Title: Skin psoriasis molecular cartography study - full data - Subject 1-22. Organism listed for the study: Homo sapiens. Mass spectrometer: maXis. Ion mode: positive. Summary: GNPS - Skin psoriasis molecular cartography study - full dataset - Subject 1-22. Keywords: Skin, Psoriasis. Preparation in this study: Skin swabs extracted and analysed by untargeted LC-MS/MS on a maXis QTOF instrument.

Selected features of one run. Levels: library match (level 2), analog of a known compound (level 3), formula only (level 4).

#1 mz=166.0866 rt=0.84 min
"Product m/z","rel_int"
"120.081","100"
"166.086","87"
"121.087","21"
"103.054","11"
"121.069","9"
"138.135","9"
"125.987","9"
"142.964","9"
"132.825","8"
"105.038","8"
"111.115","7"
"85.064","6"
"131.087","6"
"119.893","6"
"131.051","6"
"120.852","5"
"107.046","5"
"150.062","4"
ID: Likely formula C9H11NO2 ([M+H]+, ion C9H12NO2+).
Annotated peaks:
  166.086 C9H12NO2+ (precursor)
  121.087 C8H11N+•
  120.081 C8H10N+ (loss of CH2O2)
  103.054 C8H7+ (loss of CH5NO2)
  85.064 C5H9O+ (loss of C4H3NO)
Ranked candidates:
  Phenylalanine, NC(Cc1ccccc1)C(=O)O as [M+H]+: 7%
  Cinnamic acid, O=C(O)C=Cc1ccccc1 as [M+NH4]+: 4%
  something else: 89%

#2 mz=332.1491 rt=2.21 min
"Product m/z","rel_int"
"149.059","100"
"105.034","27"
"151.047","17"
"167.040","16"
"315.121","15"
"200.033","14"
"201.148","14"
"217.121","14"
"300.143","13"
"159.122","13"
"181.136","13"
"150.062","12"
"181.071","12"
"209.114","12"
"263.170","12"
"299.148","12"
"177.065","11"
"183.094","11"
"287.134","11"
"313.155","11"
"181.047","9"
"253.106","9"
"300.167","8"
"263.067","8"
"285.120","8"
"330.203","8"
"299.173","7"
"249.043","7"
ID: The ion is C18H22NO5+.
Annotated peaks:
  315.121 C18H19O5+ (loss of NH3)
  253.106 C13H17O5+ (loss of C5H5N)
  217.121 C14H17O2+ (loss of C4H5NO3)
  200.033 C11H6NO3+ (loss of C7H16O2)
  149.059 C9H9O2+ (loss of C9H13NO3)
  105.034 C7H5O+
Ranked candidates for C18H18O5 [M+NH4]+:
  Diethylene glycol dibenzoate, O=C(OCCOCCOC(=O)c1ccccc1)c1ccccc1: 19%
  something else: 81%

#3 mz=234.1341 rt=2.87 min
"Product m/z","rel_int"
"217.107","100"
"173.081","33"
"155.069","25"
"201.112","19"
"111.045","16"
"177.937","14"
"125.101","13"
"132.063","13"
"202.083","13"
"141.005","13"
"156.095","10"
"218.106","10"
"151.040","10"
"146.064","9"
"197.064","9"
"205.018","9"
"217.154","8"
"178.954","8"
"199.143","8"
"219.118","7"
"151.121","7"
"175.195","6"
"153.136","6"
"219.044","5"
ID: The ion is C10H20NO5+.
Annotated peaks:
  217.107 C10H17O5+ (loss of NH3)
  173.081 C8H13O4+ (loss of C2H7NO)
  111.045 C6H7O2+ (loss of C4H13NO3)

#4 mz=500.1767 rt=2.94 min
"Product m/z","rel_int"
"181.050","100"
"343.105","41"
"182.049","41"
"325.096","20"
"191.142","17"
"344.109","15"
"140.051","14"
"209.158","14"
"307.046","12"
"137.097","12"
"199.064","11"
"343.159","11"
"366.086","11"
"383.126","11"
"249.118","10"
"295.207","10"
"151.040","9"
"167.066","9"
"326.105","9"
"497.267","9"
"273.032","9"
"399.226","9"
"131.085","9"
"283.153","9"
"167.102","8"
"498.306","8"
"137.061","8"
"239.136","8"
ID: Likely formula C22H26O12 ([M+NH4]+, ion C22H30NO12+).
Annotated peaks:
  343.105 C15H19O9+ (loss of C7H11NO3)
  326.105 C11H20NO10+ (loss of C11H10O2)
  307.046 C14H11O8+ (loss of C8H19NO4)
  283.153 C15H23O5+
  191.142 C13H19O+
  181.050 C9H9O4+
  131.085 C10H11+
Ranked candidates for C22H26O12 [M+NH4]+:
  4-Hydroxy-2-methoxyphenol 1-O-(6-O-syringoyl)glucoside, COc1cc(O)ccc1OC1OC(COC(=O)c2cc(OC)c(O)c(OC)c2)C(O)C(O)C1O: 37%
  COc1cc(OC2OC(COC(=O)c3cc(OC)c(O)c(OC)c3)C(O)C(O)C2O)ccc1O: 14%
  COc1ccc(OC2OC(COC(=O)c3cc(OC)c(O)c(OC)c3)C(O)C(O)C2O)c(O)c1: 8%
  something else: 41%

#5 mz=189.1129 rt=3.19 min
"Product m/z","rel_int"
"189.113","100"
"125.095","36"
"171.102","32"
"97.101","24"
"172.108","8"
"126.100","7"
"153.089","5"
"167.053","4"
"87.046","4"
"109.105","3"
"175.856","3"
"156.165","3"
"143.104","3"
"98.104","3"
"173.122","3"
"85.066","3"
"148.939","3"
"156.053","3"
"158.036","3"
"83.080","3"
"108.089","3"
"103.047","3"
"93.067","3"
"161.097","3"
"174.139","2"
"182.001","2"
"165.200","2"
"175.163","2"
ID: The ion is C9H17O4+.
Annotated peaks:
  189.113 C9H17O4+ (precursor)
  171.102 C9H15O3+ (loss of H2O)
  125.095 C8H13O+ (loss of CH2O2 + H2O)
  97.101 C7H13+ (loss of C2H4O4)
  85.066 C5H9O+ (loss of C4H8O3)
Ranked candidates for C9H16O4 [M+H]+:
  Azelaic acid, O=C(O)CCCCCCCC(=O)O: 10%
  something else: 90%

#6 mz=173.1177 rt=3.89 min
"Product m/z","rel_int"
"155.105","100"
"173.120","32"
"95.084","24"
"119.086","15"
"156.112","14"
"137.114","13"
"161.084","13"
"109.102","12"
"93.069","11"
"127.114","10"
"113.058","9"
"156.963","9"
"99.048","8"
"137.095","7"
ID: Likely formula C9H16O3 ([M+H]+, ion C9H17O3+).
Annotated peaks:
  155.105 C9H15O2+ (loss of H2O)
  137.095 C9H13O+ (loss of 2 H2O)
  119.086 C9H11+ (loss of 3 H2O)
  109.102 C8H13+ (loss of CH2O2 + H2O)
  95.084 C7H11+ (loss of C2H6O3)
  93.069 C7H9+ (loss of C2H8O3)
Ranked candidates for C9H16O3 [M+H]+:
  4-oxononanoic acid, CCCCCC(=O)CCC(=O)O: 20%
  6-(2-hydroxybutyl)oxan-2-one, CCC(O)CC1CCCC(=O)O1: 6%
  something else: 74%

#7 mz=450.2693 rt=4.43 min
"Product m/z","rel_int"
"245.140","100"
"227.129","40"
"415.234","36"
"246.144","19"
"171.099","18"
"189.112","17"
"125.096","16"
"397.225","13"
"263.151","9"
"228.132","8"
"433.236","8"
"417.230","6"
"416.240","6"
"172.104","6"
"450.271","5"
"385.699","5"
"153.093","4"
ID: The ion is C21H40NO9+. Class: Glycerolipids.
Annotated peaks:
  450.271 C21H40NO9+ (precursor)
  415.234 C21H35O8+ (loss of H2O + NH3)
  245.140 C15H19NO2+•
  227.129 C12H19O4+
  189.112 C9H17O4+
  125.096 C8H13O+

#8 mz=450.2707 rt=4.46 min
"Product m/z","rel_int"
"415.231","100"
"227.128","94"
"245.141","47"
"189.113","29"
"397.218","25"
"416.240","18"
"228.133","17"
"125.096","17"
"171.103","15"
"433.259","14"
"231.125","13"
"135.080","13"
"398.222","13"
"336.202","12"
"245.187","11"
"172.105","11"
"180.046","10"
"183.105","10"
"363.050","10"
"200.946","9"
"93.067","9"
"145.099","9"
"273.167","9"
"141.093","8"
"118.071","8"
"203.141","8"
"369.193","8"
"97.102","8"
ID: The ion is C21H40NO9+.
Annotated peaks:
  416.240 C21H36O8+•
  415.231 C21H35O8+ (loss of H2O + NH3)
  369.193 C19H29O7+ (loss of C2H11NO2)
  336.202 C15H30NO7+ (loss of C6H10O2)
  273.167 C14H25O5+ (loss of C7H15NO4)
  245.141 C15H19NO2+•
  231.125 C14H17NO2+•
  227.128 C12H19O4+
  189.113 C9H17O4+
  171.103 C12H13N+•
  135.080 C9H11O+
  125.096 C8H13O+
  97.102 C7H13+

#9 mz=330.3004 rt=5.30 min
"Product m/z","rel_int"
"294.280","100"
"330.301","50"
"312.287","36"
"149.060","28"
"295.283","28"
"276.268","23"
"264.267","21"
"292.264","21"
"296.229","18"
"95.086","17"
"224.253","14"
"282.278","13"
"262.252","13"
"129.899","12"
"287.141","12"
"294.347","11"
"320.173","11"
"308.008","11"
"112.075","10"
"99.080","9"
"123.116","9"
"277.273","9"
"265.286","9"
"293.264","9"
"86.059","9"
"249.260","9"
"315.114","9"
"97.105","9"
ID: The ion is C19H40NO3+.
Annotated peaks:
  330.301 C19H40NO3+ (precursor)
  312.287 C19H38NO2+ (loss of H2O)
  294.280 C19H36NO+ (loss of 2 H2O)
  282.278 C18H36NO+ (loss of CH4O2)
  276.268 C19H34N+ (loss of 3 H2O)
  264.267 C18H34N+ (loss of CH6O3)
  262.252 C18H32N+ (loss of CH8O3)
  123.116 C9H15+
  112.075 C6H10NO+
  99.080 C6H11O+
  95.086 C7H11+

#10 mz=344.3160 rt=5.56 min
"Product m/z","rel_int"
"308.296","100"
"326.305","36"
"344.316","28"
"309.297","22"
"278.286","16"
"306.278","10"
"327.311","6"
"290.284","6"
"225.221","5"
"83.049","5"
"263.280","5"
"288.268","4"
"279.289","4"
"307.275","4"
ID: The ion is C20H42NO3+.
Annotated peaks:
  344.316 C20H42NO3+ (precursor)
  326.305 C20H40NO2+ (loss of H2O)
  308.296 C20H38NO+ (loss of 2 H2O)
  290.284 C20H36N+ (loss of 3 H2O)
  278.286 C19H36N+ (loss of CH6O3)
  225.221 C15H29O+ (loss of C5H13NO2)
  83.049 C5H7O+

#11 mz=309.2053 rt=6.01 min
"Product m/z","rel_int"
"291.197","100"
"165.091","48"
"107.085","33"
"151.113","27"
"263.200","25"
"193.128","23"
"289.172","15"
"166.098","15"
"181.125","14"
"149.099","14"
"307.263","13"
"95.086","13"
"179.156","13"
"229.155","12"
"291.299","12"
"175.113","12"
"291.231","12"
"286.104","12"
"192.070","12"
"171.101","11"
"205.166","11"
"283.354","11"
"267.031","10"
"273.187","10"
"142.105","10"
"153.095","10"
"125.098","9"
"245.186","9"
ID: The ion is C18H29O4+.
Annotated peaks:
  291.197 C18H27O3+ (loss of H2O)
  273.187 C18H25O2+ (loss of 2 H2O)
  263.200 C17H27O2+ (loss of CH2O2)
  175.113 C12H15O+ (loss of C6H14O3)
  171.101 C9H15O3+ (loss of C9H14O)
  166.098 C10H14O2+•
  165.091 C10H13O2+ (loss of C8H16O2)
  107.085 C8H11+
  95.086 C7H11+

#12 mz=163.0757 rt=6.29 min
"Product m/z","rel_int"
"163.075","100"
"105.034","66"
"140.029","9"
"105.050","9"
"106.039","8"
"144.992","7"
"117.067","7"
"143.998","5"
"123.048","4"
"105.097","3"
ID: Likely formula C10H10O2 ([M+H]+, ion C10H11O2+).
Annotated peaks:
  163.075 C10H11O2+ (precursor)
  105.034 C7H5O+ (loss of C3H6O)
Ranked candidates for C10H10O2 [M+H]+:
  Benzoylacetone, CC(=O)CC(=O)c1ccccc1: 30%
  1-(7-methoxycyclohepta-1,3,4,6-tetraen-1-yl)ethanone, COC1=CC=C=CC=C1C(C)=O: 18%
  Allyl benzoate, C=CCOC(=O)c1ccccc1: 12%
  something else: 40%

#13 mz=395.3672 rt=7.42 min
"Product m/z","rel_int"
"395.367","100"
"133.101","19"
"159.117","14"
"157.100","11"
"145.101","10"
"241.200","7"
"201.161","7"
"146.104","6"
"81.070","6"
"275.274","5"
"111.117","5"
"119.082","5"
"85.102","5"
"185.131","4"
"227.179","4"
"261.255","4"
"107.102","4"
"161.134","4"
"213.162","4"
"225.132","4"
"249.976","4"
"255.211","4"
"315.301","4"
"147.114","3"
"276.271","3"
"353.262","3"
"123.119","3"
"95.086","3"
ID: The ion is C29H47+.
Annotated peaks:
  395.367 C29H47+ (precursor)
  275.274 C20H35+ (loss of C9H12)
  255.211 C19H27+ (loss of C10H20)
  227.179 C17H23+ (loss of C12H24)
  159.117 C12H15+
  157.100 C12H13+
  145.101 C11H13+
  133.101 C10H13+
  111.117 C8H15+
  95.086 C7H11+
  85.102 C6H13+
  81.070 C6H9+
Ranked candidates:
  Ikshusterol, CCC(CCC(C)C1CCC2C3C(O)C=C4CC(O)CCC4(C)C3CCC12C)C(C)C as [M+H-2H2O]+: 13%
  CCC(C=CC(C)C1CCC2C3C=CC45CC4CCC5(C)C3CCC12C)C(C)C as [M+H]+: 4%
  something else: 83%

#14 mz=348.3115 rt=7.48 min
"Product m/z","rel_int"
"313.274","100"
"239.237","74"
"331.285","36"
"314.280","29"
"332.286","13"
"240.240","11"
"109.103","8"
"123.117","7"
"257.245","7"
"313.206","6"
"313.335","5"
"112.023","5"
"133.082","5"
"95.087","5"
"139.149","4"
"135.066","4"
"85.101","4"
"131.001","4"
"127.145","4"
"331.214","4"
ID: C19H38O4, [M+NH4]+: MG 16:0 or an isomer (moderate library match).
Annotated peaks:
  331.285 C19H39O4+ (loss of NH3)
  313.274 C19H37O3+ (loss of H2O + NH3)
  257.245 C16H33O2+ (loss of C3H9NO2)
  239.237 C16H31O+ (loss of C3H11NO3)
  123.117 C9H15+
  85.101 C6H13+

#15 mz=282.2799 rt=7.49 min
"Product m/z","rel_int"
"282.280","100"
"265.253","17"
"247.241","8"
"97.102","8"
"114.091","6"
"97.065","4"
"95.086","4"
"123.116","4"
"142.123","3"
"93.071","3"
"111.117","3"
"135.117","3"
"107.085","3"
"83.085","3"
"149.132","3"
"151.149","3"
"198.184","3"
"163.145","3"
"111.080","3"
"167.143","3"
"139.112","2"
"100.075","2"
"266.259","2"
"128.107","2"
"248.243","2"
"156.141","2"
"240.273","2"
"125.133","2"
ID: The ion is C18H36NO+. Class: Fatty Acyls.
Annotated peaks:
  282.280 C18H36NO+ (precursor)
  265.253 C18H33O+ (loss of NH3)
  247.241 C18H31+ (loss of H2O + NH3)
  198.184 C12H24NO+ (loss of C6H12)
  167.143 C11H19O+ (loss of C7H17N)
  151.149 C11H19+ (loss of C7H17NO)
  149.132 C11H17+ (loss of C7H19NO)
  142.123 C8H16NO+ (loss of C10H20)
  139.112 C9H15O+ (loss of C9H21N)
  135.117 C10H15+ (loss of C8H21NO)
  128.107 C7H14NO+ (loss of C11H22)
  125.133 C9H17+ (loss of C9H19NO)
  123.116 C9H15+ (loss of C9H21NO)
  114.091 C6H12NO+ (loss of C12H24)
  111.117 C8H15+ (loss of C10H21NO)
  111.080 C7H11O+ (loss of C11H25N)
  107.085 C8H11+ (loss of C10H25NO)
  100.075 C5H10NO+ (loss of C13H26)
  97.102 C7H13+ (loss of C11H23NO)
  97.065 C6H9O+ (loss of C12H27N)
  95.086 C7H11+ (loss of C11H25NO)
  93.071 C7H9+ (loss of C11H27NO)
  83.085 C6H11+ (loss of C12H25NO)
